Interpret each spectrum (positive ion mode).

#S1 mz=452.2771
mz=104.1070 int=9
mz=119.0876 int=8
mz=121.0997 int=8
mz=147.1161 int=7 [C11H15+]
mz=159.1147 int=7
mz=163.1507 int=8
mz=175.1488 int=9 [C13H19+]
mz=187.1511 int=6
mz=189.1660 int=6
mz=207.1809 int=8
mz=211.1518 int=6
mz=271.2050 int=7 [C19H27O+ (C2H16NO6P lost)]
mz=280.2617 int=13 [C18H34NO+ (C3H9O6P lost)]
mz=289.2182 int=8 [C19H29O2+ (C2H14NO5P lost)]
mz=311.2602 int=100 [C19H35O3+ (C2H8NO4P lost)]
mz=312.2656 int=13
mz=357.2788 int=7
mz=434.2651 int=13 [C21H41NO6P+ (H2O lost)]
mz=437.3052 int=15
mz=449.3255 int=6
mz=450.3245 int=6
mz=452.2787 int=65 [C21H43NO7P+ (precursor)]
lysophosphatidylethanolamine; LPE 16:1; C21H42NO7P; [M+H]+. Retention 6.9 min.

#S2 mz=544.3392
mz=125.0017 int=4
mz=184.0743 int=100 [C5H15NO4P+]
mz=185.0774 int=5
mz=542.3192 int=7
mz=544.3385 int=49 [C28H51NO7P+ (precursor)]
Level 3: LPC 20:4 | C28H50NO7P | [M+H]+. Double-bond position and branching are not determined. Retention 7.2 min.

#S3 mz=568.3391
mz=86.0964 int=3
mz=104.1071 int=28 [C5H14NO+]
mz=125.0012 int=6 [C2H6O4P+]
mz=184.0738 int=100 [C5H15NO4P+]
mz=185.0770 int=6
mz=507.2462 int=4
mz=550.3284 int=3
mz=566.3221 int=6
mz=568.3394 int=82 [C30H51NO7P+ (precursor)]
LPC 22:6, C30H50NO7P, [M+H]+; lysophosphatidylcholine by its class-specific fragments. Retention 7.3 min.

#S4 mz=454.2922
mz=95.0854 int=5 [C7H11+]
mz=109.1014 int=5 [C8H13+]
mz=119.0850 int=4
mz=135.1181 int=8 [C10H15+]
mz=161.1331 int=5 [C12H17+]
mz=163.1513 int=4
mz=173.1335 int=4 [C13H17+]
mz=175.1489 int=5 [C13H19+]
mz=187.1482 int=4 [C14H19+]
mz=201.1658 int=3
mz=203.1806 int=3
mz=219.1743 int=5 [C15H23O+]
mz=263.1979 int=4
mz=282.2788 int=25 [C18H36NO+ (C3H9O6P lost)]
mz=283.2839 int=5
mz=313.2740 int=100 [C19H37O3+ (C2H8NO4P lost)]
mz=314.2785 int=16
mz=315.2793 int=4
mz=411.3251 int=5
mz=421.3454 int=6
mz=439.3584 int=8
mz=454.2902 int=9 [C21H45NO7P+ (precursor)]
Level 3: LPE 16:0 | C21H44NO7P | [M+H]+. Retention 7.3 min.

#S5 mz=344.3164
mz=88.0760 int=7 [C4H10NO+]
mz=95.0848 int=1
mz=97.1015 int=2 [C7H13+]
mz=254.2820 int=2
mz=264.2669 int=2 [C18H34N+ (C2H8O3 lost)]
mz=270.2765 int=3
mz=282.2806 int=20 [C18H36NO+ (C2H6O2 lost)]
mz=283.2853 int=6
mz=300.2201 int=1
mz=300.2906 int=33 [C18H38NO2+ (C2H4O lost)]
mz=301.2962 int=8
mz=326.3025 int=3
mz=342.2431 int=2
mz=344.3165 int=100 [C20H42NO3+ (precursor)]
C20H42NO3+; most likely C20H41NO3 as [M+H]+. No structure assigned. (p = 0.72). Retention 7.4 min.
Candidates for C20H41NO3 [M+H]+, with the chance of each: 4-(hydroxymethyl)-2-methyl-6-tetradecyl-1,3-oxazinan-5-ol, CCCCCCCCCCCCCCC1OC(C)NC(CO)C1O, p=10% | not listed, p=90%

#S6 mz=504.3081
mz=125.0006 int=6
mz=149.1347 int=6
mz=151.1500 int=6
mz=156.9532 int=5 [CH2O7P+]
mz=177.0516 int=6
mz=189.1247 int=5
mz=340.2292 int=4 [C22H30NO2+ (C3H17O5P lost)]
mz=361.2716 int=22 [C23H37O3+ (C2H10NO4P lost)]
mz=363.2934 int=100
mz=364.2938 int=17
mz=381.2037 int=5 [C17H34O7P+ (C8H13N lost)]
mz=443.3457 int=5
mz=484.2768 int=8
mz=484.7910 int=4
mz=493.3040 int=5
mz=501.1650 int=5
mz=501.2429 int=6
mz=501.2776 int=14
mz=501.3387 int=15
mz=502.2932 int=15
mz=502.3807 int=12
mz=504.3036 int=19
lysophosphatidylethanolamine; LPE 20:3; C25H46NO7P; [M+H]+. Retention 7.4 min.

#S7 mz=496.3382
mz=88.0390 int=5 [C3H6NO2+]
mz=106.0491 int=4 [C3H8NO3+]
mz=125.0006 int=6 [C2H6O4P+]
mz=184.0737 int=100 [C5H15NO4P+]
mz=185.0759 int=6
mz=313.2766 int=31
mz=314.2786 int=6
mz=393.2347 int=5
mz=478.3264 int=3
mz=480.2691 int=5
mz=494.2570 int=3
mz=494.3220 int=3
mz=496.3381 int=53 [C24H51NO7P+ (precursor)]
Composition C24H51NO7P+; not identified further. (p = 0.99). Retention 7.4 min.

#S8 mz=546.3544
mz=125.0000 int=6 [C2H6O4P+]
mz=184.0741 int=100 [C5H15NO4P+]
mz=185.0790 int=4
mz=544.3364 int=11
mz=546.3536 int=37 [C28H53NO7P+ (precursor)]
[M+H]+ of LPC 20:3, C28H52NO7P (rule-based lipid annotation). Retention 7.5 min.

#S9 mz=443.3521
mz=119.0854 int=11 [C9H11+]
mz=121.1013 int=16 [C9H13+]
mz=133.0999 int=16
mz=135.1174 int=9 [C10H15+]
mz=145.1012 int=12 [C11H13+]
mz=149.0960 int=13 [C10H13O+]
mz=149.1342 int=23 [C11H17+]
mz=155.0120 int=15
mz=159.1196 int=13
mz=177.1645 int=20 [C13H21+]
mz=187.1469 int=12
mz=203.1792 int=13 [C15H23+]
mz=229.0465 int=10
mz=249.1836 int=25 [C16H25O2+ (C13H22O lost)]
mz=250.1880 int=10
mz=407.3244 int=9
mz=425.3423 int=100 [C29H45O2+ (H2O lost)]
mz=426.3446 int=26
mz=441.2635 int=19
mz=441.3407 int=20
mz=441.3634 int=17
mz=443.3525 int=54 [C29H47O3+ (precursor)]
Composition C29H47O3+; not identified further. (p = 1.00). Retention 7.5 min.

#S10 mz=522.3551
mz=125.0002 int=5 [C2H6O4P+]
mz=184.0739 int=100 [C5H15NO4P+]
mz=185.0771 int=6
mz=522.3551 int=70 [C26H53NO7P+ (precursor)]
Composition C26H53NO7P+; not identified further. (p = 1.00). Retention 7.6 min.

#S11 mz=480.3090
mz=83.0849 int=3
mz=135.1163 int=5 [C10H15+]
mz=308.2933 int=49 [C20H38NO+ (C3H9O6P lost)]
mz=309.2963 int=10
mz=339.2327 int=4
mz=339.2891 int=100 [C21H39O3+ (C2H8NO4P lost)]
mz=340.2916 int=21
mz=462.2978 int=4
mz=478.3009 int=4
mz=480.3124 int=23 [C23H47NO7P+ (precursor)]
[M+H]+ of LPE 18:1, C23H46NO7P (rule-based lipid annotation). Retention 7.6 min.

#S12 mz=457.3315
mz=121.1006 int=33 [C9H13+]
mz=133.1024 int=38 [C10H13+]
mz=135.1181 int=26 [C10H15+]
mz=149.0964 int=42 [C10H13O+]
mz=149.1348 int=32
mz=155.0113 int=24
mz=173.1316 int=40 [C13H17+]
mz=187.1476 int=40 [C14H19+]
mz=189.1646 int=58 [C14H21+]
mz=203.1824 int=38
mz=247.1696 int=27 [C16H23O2+]
mz=313.2765 int=36 [C19H37O3+ (C10H8O lost)]
mz=314.2784 int=38
mz=393.3184 int=42 [C28H41O+ (CH2O2 + H2O lost)]
mz=409.3470 int=32
mz=411.3253 int=41 [C28H43O2+ (CH2O2 lost)]
mz=437.3354 int=34
mz=439.3230 int=40 [C29H43O3+ (H2O lost)]
mz=441.3356 int=32
mz=455.2931 int=41
mz=455.3513 int=35
mz=457.3320 int=100 [C29H45O4+ (precursor)]
Composition C29H45O4+; not identified further. (p = 0.97). Retention 7.6 min.

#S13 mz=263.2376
mz=81.0694 int=9 [C6H9+ (C12H22O lost)]
mz=95.0867 int=11 [C7H11+ (C11H20O lost)]
mz=105.0680 int=3
mz=109.1030 int=4
mz=111.1170 int=3 [C8H15+ (C10H16O lost)]
mz=119.0858 int=3 [C9H11+ (C9H20O lost)]
mz=121.1005 int=4 [C9H13+ (C9H18O lost)]
mz=123.1167 int=3 [C9H15+ (C9H16O lost)]
mz=127.1110 int=3 [C8H15O+ (C10H16 lost)]
mz=133.1036 int=3
mz=135.1194 int=9
mz=149.1328 int=4 [C11H17+ (C7H14O lost)]
mz=151.1456 int=2
mz=161.1362 int=3
mz=163.1505 int=4
mz=181.1602 int=3 [C12H21O+ (C6H10 lost)]
mz=197.1971 int=2
mz=207.1697 int=3
mz=224.1011 int=2
mz=245.2269 int=21 [C18H29+ (H2O lost)]
mz=246.2325 int=3
mz=263.2358 int=100 [C18H31O+ (precursor)]
Composition C18H31O+; not identified further. Likely class: Fatty Acyls. (p = 1.00). Retention 7.7 min.

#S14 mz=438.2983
mz=140.0678 int=3
mz=142.0271 int=2 [C2H9NO4P+]
mz=155.0116 int=5 [C3H8O5P+]
mz=198.0541 int=2
mz=266.2847 int=48 [C18H36N+ (C3H9O6P lost)]
mz=267.2879 int=8
mz=284.2971 int=12 [C18H38NO+ (C3H7O5P lost)]
mz=285.2957 int=3
mz=364.2595 int=4 [C18H39NO4P+ (C3H6O2 lost)]
mz=395.2556 int=2
mz=420.2912 int=5 [C21H43NO5P+ (H2O lost)]
mz=423.3222 int=2
mz=438.2981 int=100 [C21H45NO6P+ (precursor)]
Tentative: LPE O-16:1 (C21H44NO6P, [M+H]+). The chain is known only by its carbons and double bonds. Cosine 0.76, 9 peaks. Retention 7.7 min.

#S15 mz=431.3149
mz=113.0604 int=9 [C6H9O2+]
mz=121.1013 int=10 [C9H13+]
mz=131.0822 int=5
mz=132.1025 int=7
mz=143.0869 int=7 [C11H11+]
mz=147.1178 int=9 [C11H15+]
mz=157.1023 int=17 [C12H13+]
mz=159.1172 int=14 [C12H15+]
mz=184.1235 int=6
mz=185.1334 int=6 [C14H17+]
mz=189.1282 int=6 [C13H17O+]
mz=253.1955 int=41 [C19H25+ (C8H18O4 lost)]
mz=254.2025 int=6
mz=271.2056 int=80 [C19H27O+ (C8H16O3 lost)]
mz=273.2210 int=11 [C19H29O+ (C8H14O3 lost)]
mz=291.1676 int=6
mz=326.2697 int=10
mz=355.2665 int=9 [C24H35O2+ (C3H8O2 lost)]
mz=413.3041 int=61 [C27H41O3+ (H2O lost)]
mz=415.3227 int=7
mz=429.2559 int=8
mz=431.3151 int=100 [C27H43O4+ (precursor)]
C27H43O4+; most likely C27H42O4 as [M+H]+. No structure assigned. (p = 0.91). Retention 7.7 min.

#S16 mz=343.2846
mz=81.0713 int=21 [C6H9+]
mz=95.0857 int=36 [C7H11+]
mz=109.1010 int=22 [C8H13+]
mz=121.0996 int=14
mz=123.1183 int=16 [C9H15+]
mz=135.1174 int=12 [C10H15+]
mz=137.1347 int=7
mz=145.1007 int=9 [C11H13+ (C9H26O4 lost)]
mz=161.1331 int=8 [C12H17+ (C8H22O4 lost)]
mz=173.1196 int=8
mz=179.1443 int=13 [C12H19O+ (C8H20O3 lost)]
mz=181.1246 int=9
mz=185.1550 int=12 [C11H21O2+ (C9H18O2 lost)]
mz=201.1479 int=10 [C11H21O3+ (C9H18O lost)]
mz=261.2223 int=27 [C18H29O+ (C2H10O3 lost)]
mz=263.2590 int=7
mz=279.2322 int=100 [C18H31O2+ (C2H8O2 lost)]
mz=280.2337 int=17
mz=297.2408 int=26 [C18H33O3+ (C2H6O lost)]
mz=307.2581 int=12
mz=325.2712 int=14
mz=343.2869 int=21 [C20H39O4+ (precursor)]
Composition C20H39O4+; not identified further. Likely class: Fatty Acyls. (p = 1.00). Retention 7.8 min.

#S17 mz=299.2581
mz=81.0695 int=32 [C6H9+]
mz=83.0848 int=37 [C6H11+]
mz=95.0847 int=48 [C7H11+]
mz=97.1004 int=58 [C7H13+]
mz=111.1166 int=30 [C8H15+ (C10H20O3 lost)]
mz=121.1021 int=21 [C9H13+ (C9H22O3 lost)]
mz=125.1331 int=22 [C9H17+ (C9H18O3 lost)]
mz=135.1172 int=65 [C10H15+ (C8H20O3 lost)]
mz=137.1327 int=15 [C10H17+ (C8H18O3 lost)]
mz=141.0895 int=15
mz=149.1365 int=24
mz=153.1276 int=18 [C10H17O+ (C8H18O2 lost)]
mz=161.1346 int=18
mz=163.1503 int=17
mz=181.1635 int=19
mz=221.2272 int=15 [C16H29+ (C2H6O3 lost)]
mz=245.2295 int=42
mz=263.2383 int=100 [C18H31O+ (2 H2O lost)]
mz=279.2329 int=34
mz=281.2461 int=63 [C18H33O2+ (H2O lost)]
mz=282.2755 int=16
mz=297.2401 int=30
Composition C18H35O3+; not identified further. (p = 1.00). Retention 7.9 min.

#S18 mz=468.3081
mz=98.9830 int=7
mz=109.1026 int=8 [C8H13+]
mz=155.0090 int=8
mz=216.0615 int=5
mz=292.2941 int=5
mz=293.3048 int=16
mz=296.2939 int=9 [C19H38NO+ (C3H9O6P lost)]
mz=297.2992 int=5
mz=299.2557 int=5
mz=313.2761 int=20 [C19H37O3+ (C3H10NO4P lost)]
mz=314.2745 int=8
mz=327.2896 int=100 [C20H39O3+ (C2H8NO4P lost)]
mz=328.2947 int=22
mz=329.2994 int=7
mz=427.3555 int=8
mz=448.3065 int=4
mz=450.2936 int=17
mz=465.3160 int=26
mz=466.2654 int=7
mz=466.3230 int=23
mz=466.3614 int=6
mz=468.3099 int=85 [C22H47NO7P+ (precursor)]
Lipid: LPE 17:0 (C22H46NO7P, [M+H]+). The spectrum gives chain length, not branching or attachment site. Retention 7.9 min.

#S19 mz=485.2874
mz=155.0101 int=4 [C3H8O5P+]
mz=173.0231 int=4
mz=247.0549 int=3
mz=313.2751 int=100 [C19H37O3+ (C3H9O6P lost)]
mz=314.2775 int=17
mz=394.2466 int=3
mz=449.2648 int=7 [C22H42O7P+ (2 H2O lost)]
mz=467.2740 int=6
mz=482.3577 int=5
mz=483.3724 int=3
Tentative: LPG 16:0 (C22H45O9P, [M+H]+). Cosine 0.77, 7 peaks. Retention 8.0 min.

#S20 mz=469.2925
mz=83.0853 int=3
mz=85.1017 int=4
mz=97.1006 int=4
mz=98.9848 int=19 [H4O4P+]
mz=111.1177 int=4
mz=155.0109 int=100 [C3H8O5P+]
mz=156.0152 int=4
mz=173.0217 int=41 [C3H10O6P+]
mz=221.2265 int=5 [C16H29+]
mz=229.0473 int=75 [C6H14O7P+]
mz=230.0494 int=4
mz=297.2811 int=7 [C19H37O2+ (C3H9O6P lost)]
mz=395.2546 int=17 [C19H40O6P+ (C3H6O2 lost)]
mz=396.2573 int=4
mz=469.2928 int=86 [C22H46O8P+ (precursor)]
[M+H]+ of LPG O-16:1, C22H45O8P. (p = 0.93). Retention 8.3 min.

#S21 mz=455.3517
mz=95.0851 int=10 [C7H11+]
mz=119.0860 int=7 [C9H11+]
mz=121.1007 int=11 [C9H13+]
mz=133.1002 int=8 [C10H13+]
mz=135.1174 int=7 [C10H15+]
mz=139.1124 int=8 [C9H15O+]
mz=149.1329 int=8 [C11H17+]
mz=161.1329 int=10 [C12H17+]
mz=175.1494 int=7 [C13H19+]
mz=189.1635 int=11 [C14H21+]
mz=193.1596 int=7 [C13H21O+]
mz=203.1774 int=7
mz=215.1765 int=10
mz=235.1733 int=7
mz=261.1846 int=16 [C17H25O2+ (C13H22O lost)]
mz=289.2186 int=12 [C19H29O2+ (C11H18O lost)]
mz=301.2170 int=7 [C20H29O2+ (C10H18O lost)]
mz=409.3453 int=12 [C29H45O+ (CH2O2 lost)]
mz=425.3394 int=10 [C29H45O2+ (CH2O lost)]
mz=437.3412 int=22 [C30H45O2+ (H2O lost)]
mz=438.3415 int=11
mz=455.3524 int=100 [C30H47O3+ (precursor)]
Composition C30H47O3+; not identified further. (p = 0.99). Retention 8.3 min.

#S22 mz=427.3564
mz=95.0868 int=13 [C7H11+]
mz=107.0843 int=10
mz=109.1007 int=13 [C8H13+]
mz=121.1019 int=14 [C9H13+]
mz=133.1010 int=13 [C10H13+]
mz=147.1181 int=12 [C11H15+]
mz=149.0961 int=10 [C10H13O+]
mz=151.0754 int=17 [C9H11O2+]
mz=161.1340 int=12 [C12H17+]
mz=175.1488 int=20 [C13H19+]
mz=177.1642 int=36 [C13H21+]
mz=189.1635 int=26 [C14H21+]
mz=203.1801 int=15 [C15H23+]
mz=217.1936 int=9
mz=219.1759 int=15 [C15H23O+]
mz=231.1755 int=11 [C16H23O+ (C13H24O lost)]
mz=391.3367 int=9 [C29H43+ (2 H2O lost)]
mz=407.3306 int=11
mz=409.3466 int=54 [C29H45O+ (H2O lost)]
mz=410.3527 int=9
mz=425.3387 int=18
mz=427.3573 int=100 [C29H47O2+ (precursor)]
Composition C29H47O2+; not identified further. (p = 1.00). Retention 8.4 min.

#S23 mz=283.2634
mz=81.0680 int=12
mz=83.0860 int=23 [C6H11+]
mz=85.1004 int=24 [C6H13+ (C12H22O2 lost)]
mz=97.1015 int=24 [C7H13+ (C11H22O2 lost)]
mz=99.1155 int=14
mz=121.1008 int=16 [C9H13+ (C9H22O2 lost)]
mz=129.0944 int=22
mz=135.1162 int=19 [C10H15+ (C8H20O2 lost)]
mz=139.1127 int=14 [C9H15O+ (C9H20O lost)]
mz=143.1074 int=14 [C8H15O2+ (C10H20 lost)]
mz=149.1322 int=12 [C11H17+ (C7H18O2 lost)]
mz=153.1300 int=23
mz=157.1228 int=21 [C9H17O2+ (C9H18 lost)]
mz=163.1513 int=14
mz=167.1439 int=27 [C11H19O+ (C7H16O lost)]
mz=171.1385 int=24 [C10H19O2+ (C8H16 lost)]
mz=181.1605 int=12 [C12H21O+ (C6H14O lost)]
mz=199.1705 int=24 [C12H23O2+ (C6H12 lost)]
mz=223.2045 int=17 [C15H27O+ (C3H8O lost)]
mz=247.2412 int=36 [C18H31+ (2 H2O lost)]
mz=265.2523 int=100 [C18H33O+ (H2O lost)]
mz=283.2632 int=56 [C18H35O2+ (precursor)]
Composition C18H35O2+; not identified further. May be an in-source fragment. (p = 1.00). Retention 8.4 min.

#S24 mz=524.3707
mz=104.1070 int=21 [C5H14NO+]
mz=125.0004 int=5 [C2H6O4P+]
mz=184.0738 int=75 [C5H15NO4P+]
mz=185.0769 int=4
mz=258.1081 int=3
mz=341.3058 int=7 [C21H41O3+ (C5H14NO4P lost)]
mz=506.3588 int=5 [C26H53NO6P+ (H2O lost)]
mz=524.3697 int=100 [C26H55NO7P+ (precursor)]
Lipid: LPC 18:0 (C26H54NO7P, [M+H]+). Retention 8.5 min.

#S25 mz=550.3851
mz=95.0856 int=6 [C7H11+]
mz=104.1063 int=17 [C5H14NO+]
mz=117.0590 int=4
mz=121.0996 int=4
mz=125.0036 int=5
mz=163.1569 int=5
mz=177.9783 int=4
mz=184.0741 int=100 [C5H15NO4P+]
mz=224.0998 int=6
mz=328.6872 int=7
mz=367.3280 int=5
mz=395.3750 int=5
mz=409.3440 int=15 [C22H50O4P+ (C6H7NO3 lost)]
mz=411.3597 int=10
mz=423.3570 int=4
mz=425.2738 int=4
mz=525.2842 int=7
mz=529.3895 int=5
mz=548.3476 int=6
mz=548.4020 int=7
mz=548.4575 int=7
mz=550.3841 int=83 [C28H57NO7P+ (precursor)]
lysophosphatidylcholine; LPC 20:1; C28H56NO7P; [M+H]+. Retention 8.6 min.

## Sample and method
Species: Mus musculus
MS platform: maXis
Preparation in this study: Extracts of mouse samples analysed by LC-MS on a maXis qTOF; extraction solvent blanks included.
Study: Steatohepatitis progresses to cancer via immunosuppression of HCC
